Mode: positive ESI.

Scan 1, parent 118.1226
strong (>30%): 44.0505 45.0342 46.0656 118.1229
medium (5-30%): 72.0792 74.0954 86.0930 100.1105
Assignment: C6H16NO+; most likely C6H15NO as [M+H]+. No structure assigned.
Structure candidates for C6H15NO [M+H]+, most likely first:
N,N-Diethylethanolamine, CCN(CC)CCO 34%
other 66%
Fragment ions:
118.1229: C6H16NO+ (precursor)
74.0954: C4H12N+
46.0656: C2H8N+
45.0342: C2H5O+
44.0505: C2H6N+

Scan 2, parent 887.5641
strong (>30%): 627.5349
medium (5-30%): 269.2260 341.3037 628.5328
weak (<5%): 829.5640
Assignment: C47H84O13P+; most likely C47H83O13P as [M+H]+. No structure assigned. Class: Glycerophospholipids.
Fragment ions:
627.5349: C41H71O4+
341.3037: C21H41O3+
269.2260: C20H29+

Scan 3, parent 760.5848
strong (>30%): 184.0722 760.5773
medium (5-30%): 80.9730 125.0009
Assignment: Fragments are those of a phosphatidylcholine. Mass fits PC 34:1, C42H82NO8P, as [M+H]+.
Fragment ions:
760.5773: C42H83NO8P+ (precursor)
184.0722: C5H15NO4P+
80.9730: H2O3P+

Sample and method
Source: Homo sapiens
MS platform: 6545 Q-TOF LC/MS
Dataset: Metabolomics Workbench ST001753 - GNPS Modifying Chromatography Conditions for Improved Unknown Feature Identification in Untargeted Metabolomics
Keywords: GNPS
Repository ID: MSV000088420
